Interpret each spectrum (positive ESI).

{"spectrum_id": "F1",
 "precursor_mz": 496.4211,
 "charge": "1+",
 "msms": {"89.0603": 100, "133.0861": 49, "283.1750": [11, "C12H27O7+"], "177.1122": 11, "74.0971": 3, "57.0706": 2, "195.1227": 2, "239.1489": 2, "87.0447": 2, "130.0861": 2, "107.0706": 2, "71.0862": 2, "85.1019": 1, "151.0974": 1}}
-> C26H58NO7+; most likely C26H54O7 as [M+NH4]+. No structure assigned. Likely class: Organooxygen compounds. (p = 0.91). Observed at 651 s.
Ranked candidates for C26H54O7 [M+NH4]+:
3,6,9,12,15,18-Hexaoxadotriacontan-1-ol, CCCCCCCCCCCCCCOCCOCCOCCOCCOCCOCCO (0.30)
CCCCCCCCCCCCC(C)OCCOCCOCCOCCOCCOCCO (in silico) (0.07)
something else (0.63)

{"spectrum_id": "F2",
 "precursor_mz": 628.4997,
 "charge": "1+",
 "msms": {"89.0603": [100, "C4H9O2+"], "133.0861": [42, "C6H13O3+"], "57.0706": [25, "C4H9+"], "71.0861": [23, "C5H11+"], "85.1017": [14, "C6H13+"], "177.1119": [8, "C8H17O4+"], "73.0655": [7, "C4H9O+"], "87.0446": [7, "C4H7O2+"], "97.1015": [4, "C7H13+"], "303.3395": 4, "117.0913": [3, "C6H13O2+"], "69.0705": [3, "C5H9+"], "99.1175": [3, "C7H15+"], "74.0969": 2, "83.0862": [2, "C6H11+"], "107.0712": [2, "C4H11O3+"], "130.0865": 2, "127.1486": [2, "C9H19+"], "113.1327": [2, "C8H17+"], "325.1196": 1}}
-> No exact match. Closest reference: Polidocanol, CCCCCCCCCCCCOCCOCCOCCOCCOCCOCCOCCOCCOCCO ([M+NH4]+ 600.4681), shifted by +28.0313 (+C2H4). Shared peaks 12, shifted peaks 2. That gives C32H66O10 ([M+NH4]+). Most simply C2H4 more (chain two carbons longer, or two methyls), position undetermined. Treat the relationship as a lead only. Observed at 654 s.

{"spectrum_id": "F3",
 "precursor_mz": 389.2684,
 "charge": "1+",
 "msms": {"149.0961": [100, "C10H13O+"], "125.0963": [28, "C8H13O+"], "389.2692": [14, "C24H37O4+ (precursor)"], "107.0860": [10, "C8H11+"], "247.1693": [10, "C16H23O2+ (C8H14O2 lost)"], "109.1015": [10, "C8H13+"], "99.0809": [6, "C6H11O+"], "135.0804": [6, "C9H11O+"], "165.1267": [5, "C11H17O+"], "123.0805": [5, "C8H11O+"], "121.1015": [5, "C9H13+"], "69.0341": [4, "C4H5O+"], "93.0702": [4, "C7H9+"], "95.0863": 4, "163.1119": 3, "137.0958": 3, "159.1165": 3, "57.0341": 2, "131.0853": 2, "133.1012": 2, "119.0853": 2, "105.0700": 2}}
-> Ion formula probably C24H37O4+. May be an in-source fragment. (p = 0.82). Observed at 662 s.

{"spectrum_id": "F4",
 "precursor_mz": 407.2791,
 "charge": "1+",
 "msms": {"125.0963": [100, "C8H13O+"], "149.0963": [71, "C10H13O+"], "107.0859": [53, "C8H11+"], "167.1068": [52, "C10H15O2+"], "265.1798": [30, "C16H25O3+ (C8H14O2 lost)"], "165.1275": [23, "C11H17O+"], "121.1014": [20, "C9H13+"], "123.0807": [19, "C8H11O+"], "93.0704": [17, "C7H9+"], "95.0860": [16, "C7H11+"], "247.1695": [14, "C16H23O2+ (C8H16O3 lost)"], "81.0705": [11, "C6H9+"], "99.0808": [10, "C6H11O+"], "109.1015": [10, "C8H13+"], "69.0341": [10, "C4H5O+"], "137.0961": [10, "C9H13O+"], "83.0861": [9, "C6H11+"], "155.1069": [9, "C9H15O2+"], "139.1121": [7, "C9H15O+"], "111.0809": [7, "C7H11O+"], "109.0652": [6, "C7H9O+"], "119.0857": [6, "C9H11+"]}}
-> Composition C24H39O5+; not identified further. May be an in-source fragment. (p = 0.99). Observed at 663 s.

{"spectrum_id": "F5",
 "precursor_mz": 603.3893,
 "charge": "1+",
 "msms": {"125.0963": [100, "C8H13O+"], "149.0961": [93, "C10H13O+"], "107.0859": [57, "C8H11+"], "133.1013": [21, "C10H13+"], "123.0807": [21, "C8H11O+"], "161.0962": [20, "C11H13O+"], "167.1067": [18, "C10H15O2+"], "85.0289": [17, "C4H5O2+"], "111.0808": [17, "C7H11O+"], "109.0651": [17, "C7H9O+"], "109.1015": [14, "C8H13+"], "95.0860": [14, "C7H11+"], "247.1694": [13, "C16H23O2+"], "121.1014": [13, "C9H13+"], "151.1119": [12, "C10H15O+"], "121.0650": [12, "C8H9O+"], "163.1118": [12, "C11H15O+"], "57.0342": [12, "C3H5O+"], "83.0861": [11, "C6H11+"], "139.0754": [11, "C8H11O2+"], "117.0549": [11, "C5H9O3+"], "119.0858": [10, "C9H11+"]}}
-> Ion formula probably C35H55O8+. (p = 0.78). Observed at 663 s.

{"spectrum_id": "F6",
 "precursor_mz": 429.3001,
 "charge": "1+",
 "msms": {"149.0962": [100, "C10H13O+"], "125.0961": [24, "C8H13O+"], "247.1693": [12, "C16H23O2+ (C11H18O2 lost)"], "107.0855": [11, "C8H11+"], "109.1019": [9, "C8H13+"], "175.1109": 9, "83.0496": [9, "C5H7O+"], "121.1004": [7, "C9H13+"], "55.0547": [6, "C4H7+"], "95.0857": [6, "C7H11+"], "74.0970": 6, "69.0343": [6, "C4H5O+"], "131.0860": [6, "C10H11+"]}}
-> Composition C27H41O4+; not identified further. May be an in-source fragment. (p = 0.99). Observed at 663 s.

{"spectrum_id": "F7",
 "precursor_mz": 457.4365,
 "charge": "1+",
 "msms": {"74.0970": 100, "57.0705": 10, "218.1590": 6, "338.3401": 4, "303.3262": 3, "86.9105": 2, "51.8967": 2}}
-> No annotation. Observed at 666 s.

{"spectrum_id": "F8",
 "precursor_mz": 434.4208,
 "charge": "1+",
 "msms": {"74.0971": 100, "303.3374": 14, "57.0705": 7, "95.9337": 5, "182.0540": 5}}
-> No confident match or formula. Observed at 671 s.

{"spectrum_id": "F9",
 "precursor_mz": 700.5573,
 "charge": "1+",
 "msms": {"89.0602": [100, "C4H9O2+"], "74.0970": 92, "133.0861": [37, "C6H13O3+"], "71.0861": [32, "C5H11+"], "57.0706": [31, "C4H9+"], "216.8337": 31, "216.8076": 12, "177.1127": [12, "C8H17O4+"], "85.1015": [12, "C6H13+"], "73.0652": [11, "C4H9O+"], "83.0859": [7, "C6H11+"], "303.3422": 6, "87.0443": [6, "C4H7O2+"], "97.1016": [6, "C7H13+"], "482.9216": 5, "523.5766": 5, "465.2359": 5, "60.0045": 5}}
-> Composition C36H78NO11+; not identified further. Likely class: Organooxygen compounds. (p = 0.98). Observed at 679 s.

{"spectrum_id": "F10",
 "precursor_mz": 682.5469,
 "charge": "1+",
 "msms": {"89.0602": 100, "133.0861": 48, "69.0706": [25, "C5H9+"], "83.0860": [21, "C6H11+"], "97.1019": [19, "C7H13+"], "95.0861": [13, "C7H11+"], "57.0705": [11, "C4H9+"], "177.1124": 9, "81.0703": [9, "C6H9+"], "71.0860": [8, "C5H11+"], "55.0549": [8, "C4H7+"], "111.1169": [8, "C8H15+"], "87.0444": [6, "C4H7O2+"], "67.0544": [5, "C5H7+"], "74.0968": 5, "73.0655": [5, "C4H9O+"], "109.1011": 4, "85.1016": 4, "123.1164": 4, "303.3423": 4, "117.0907": 3, "137.1326": 3}}
-> C36H76NO10+; most likely C36H72O10 as [M+NH4]+. No structure assigned. Likely class: Organooxygen compounds. (p = 0.91). Observed at 682 s.
Ranked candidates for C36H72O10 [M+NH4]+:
CCCCCCCCC=CCCCCCCCCOCCOCCOCCOCCOCCOCCOCCOCCOCCO (0.49)
something else (0.51)

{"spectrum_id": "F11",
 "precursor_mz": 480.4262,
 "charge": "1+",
 "msms": {"89.0602": 100, "74.0970": 36, "133.0861": 35, "57.0707": [31, "C4H9+"], "71.0862": [29, "C5H11+"], "85.1018": [19, "C6H13+"], "239.1481": 9, "73.0654": [6, "C4H9O+"], "177.1117": 4, "97.1014": 4, "107.0700": 3, "111.1169": 2, "130.0859": 2, "83.0862": 2, "314.1583": 2, "127.1486": 2, "303.3163": 2, "165.1255": 2}}
-> Composition C26H58NO6+; not identified further. Likely class: Organooxygen compounds. (p = 0.98). Observed at 682 s.

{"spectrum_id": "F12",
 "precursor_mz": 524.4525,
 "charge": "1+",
 "msms": {"89.0603": 100, "74.0971": 69, "133.0860": 39, "71.0861": [26, "C5H11+"], "57.0705": [24, "C4H9+"], "85.1016": [20, "C6H13+"], "217.2086": 16, "217.1822": [16, "C15H23N+•"], "177.1125": 10, "83.0858": [9, "C6H11+"], "303.3146": 6, "341.9650": 5, "185.9286": 5, "61.0436": 4, "69.0706": [4, "C5H9+"]}}
-> Composition C28H62NO7+; not identified further. Likely class: Organooxygen compounds. (p = 0.99). Observed at 683 s.

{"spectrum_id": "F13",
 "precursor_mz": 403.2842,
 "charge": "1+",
 "msms": {"149.0961": [100, "C10H13O+"], "125.0962": [46, "C8H13O+"], "109.1016": [18, "C8H13+"], "261.1852": [17, "C17H25O2+ (C8H14O2 lost)"], "403.2869": [16, "C25H39O4+ (precursor)"], "107.0860": [16, "C8H11+"], "99.0807": [10, "C6H11O+"], "95.0860": [9, "C7H11+"], "179.1431": [9, "C12H19O+"], "139.1117": [8, "C9H15O+"], "137.0965": [8, "C9H13O+"], "121.1015": [7, "C9H13+"], "93.0703": [7, "C7H9+"], "135.0805": [7, "C9H11O+"], "57.0342": [6, "C3H5O+"], "167.1067": [6, "C10H15O2+"], "123.0809": [6, "C8H11O+"], "119.0857": [6, "C9H11+"], "217.8171": 5, "133.1014": [5, "C10H13+"], "69.0342": [5, "C4H5O+"], "177.1270": [4, "C12H17O+"]}}
-> Composition C25H39O4+; not identified further. (p = 0.94). Observed at 689 s.

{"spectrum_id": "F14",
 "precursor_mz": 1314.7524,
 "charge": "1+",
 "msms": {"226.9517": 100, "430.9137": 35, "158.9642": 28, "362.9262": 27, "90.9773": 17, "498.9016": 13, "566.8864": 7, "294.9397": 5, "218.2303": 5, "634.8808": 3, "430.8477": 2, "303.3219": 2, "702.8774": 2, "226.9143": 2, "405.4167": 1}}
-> No confident match or formula. Observed at 763 s.

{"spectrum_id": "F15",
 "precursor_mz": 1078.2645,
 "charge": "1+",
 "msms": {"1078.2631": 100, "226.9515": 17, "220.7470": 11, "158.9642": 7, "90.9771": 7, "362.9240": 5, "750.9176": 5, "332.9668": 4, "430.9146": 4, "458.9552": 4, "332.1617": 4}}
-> No confident match or formula. Observed at 769 s.

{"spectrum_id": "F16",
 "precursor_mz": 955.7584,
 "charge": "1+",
 "msms": {"955.7596": [100, "C57H104NaO9+ (precursor)"], "657.5074": [42, "C39H70NaO6+"], "90.9771": 8, "920.1097": 7, "376.6610": 7, "707.7223": 7}}
-> Ion formula probably C57H104NaO9+. Observed at 771 s.

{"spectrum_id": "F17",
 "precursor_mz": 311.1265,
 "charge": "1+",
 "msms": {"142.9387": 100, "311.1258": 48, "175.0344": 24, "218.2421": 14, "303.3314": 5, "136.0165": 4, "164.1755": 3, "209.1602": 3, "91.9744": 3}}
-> No annotation. Observed at 780 s.

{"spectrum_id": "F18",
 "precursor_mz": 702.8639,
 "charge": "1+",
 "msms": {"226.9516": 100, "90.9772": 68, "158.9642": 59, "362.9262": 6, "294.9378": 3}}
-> No annotation. Observed at 785 s.

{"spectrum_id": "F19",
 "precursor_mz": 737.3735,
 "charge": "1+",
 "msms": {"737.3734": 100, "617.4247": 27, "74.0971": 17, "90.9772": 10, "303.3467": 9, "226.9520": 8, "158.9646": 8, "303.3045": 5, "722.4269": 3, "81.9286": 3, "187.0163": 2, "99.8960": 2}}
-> No confident match or formula. Observed at 791 s.

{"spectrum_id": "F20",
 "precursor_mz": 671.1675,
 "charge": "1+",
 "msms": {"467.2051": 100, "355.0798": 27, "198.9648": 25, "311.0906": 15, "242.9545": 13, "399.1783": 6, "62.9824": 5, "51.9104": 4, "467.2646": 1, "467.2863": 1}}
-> Unassigned. Observed at 805 s.

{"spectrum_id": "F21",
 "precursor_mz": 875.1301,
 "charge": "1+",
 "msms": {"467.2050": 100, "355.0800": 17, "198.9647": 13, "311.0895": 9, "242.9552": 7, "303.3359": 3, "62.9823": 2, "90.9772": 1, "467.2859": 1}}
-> Unassigned. Observed at 807 s.

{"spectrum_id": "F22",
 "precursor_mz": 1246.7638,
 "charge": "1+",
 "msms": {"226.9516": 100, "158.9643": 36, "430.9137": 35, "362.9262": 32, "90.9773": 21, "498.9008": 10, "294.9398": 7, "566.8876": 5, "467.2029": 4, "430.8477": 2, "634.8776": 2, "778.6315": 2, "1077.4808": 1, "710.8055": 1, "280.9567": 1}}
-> Unknown. Observed at 809 s.

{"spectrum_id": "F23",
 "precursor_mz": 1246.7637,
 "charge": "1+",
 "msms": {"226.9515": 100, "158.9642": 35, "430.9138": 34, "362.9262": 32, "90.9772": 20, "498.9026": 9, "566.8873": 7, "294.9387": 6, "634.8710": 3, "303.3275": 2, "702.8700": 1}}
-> Unknown. Observed at 832 s.

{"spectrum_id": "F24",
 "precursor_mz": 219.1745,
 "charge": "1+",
 "msms": {"219.1744": [100, "C15H23O+ (precursor)"], "203.1428": [23, "C14H19O+ (CH4 lost)"], "121.1011": [4, "C9H13+ (C6H10O lost)"], "119.0852": [4, "C9H11+ (C6H12O lost)"], "57.0707": [3, "C4H9+ (C11H14O lost)"], "107.0858": [3, "C8H11+ (C7H12O lost)"], "201.1643": [3, "C15H21+ (H2O lost)"]}}
-> Composition C15H23O+; not identified further. (p = 1.00). Observed at 842 s.

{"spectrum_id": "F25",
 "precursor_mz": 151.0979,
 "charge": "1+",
 "msms": {"111.0795": 100, "151.0973": [95, "C7H11N4+ (precursor)"], "68.0501": [32, "C4H6N+ (C3H5N3 lost)"], "110.0719": [23, "C5H8N3+ (C2H3N lost)"], "124.0867": [16, "C6H10N3+ (HCN lost)"], "109.0763": [13, "C6H9N2+ (CH2N2 lost)"], "95.0857": 9, "83.0608": [9, "C4H7N2+ (C3H4N2 lost)"], "82.0655": [8, "C5H8N+ (C2H3N3 lost)"], "110.0791": 8, "123.0798": 7, "69.0454": [6, "C3H5N2+ (C4H6N2 lost)"], "134.0709": [6, "C7H8N3+ (NH3 lost)"], "105.0699": 5, "81.0703": 5, "84.0557": [5, "C3H6N3+ (C4H5N lost)"], "70.0655": 4, "124.0768": 4, "93.0447": 4, "109.1015": 4, "95.0491": 4, "108.0810": 3}}
-> Composition C7H11N4+; not identified further. (p = 0.99). Observed at 857 s.

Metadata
MS platform: Q Exactive HF
Preparation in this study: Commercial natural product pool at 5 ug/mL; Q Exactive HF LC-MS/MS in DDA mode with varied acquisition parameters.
Run details: material: commercial natural products pool; method: DDA, isolation window setting 1; dose: 5 ug/mL
Dataset: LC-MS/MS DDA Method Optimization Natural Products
Tags: Natural compounds, Parameters, DDA
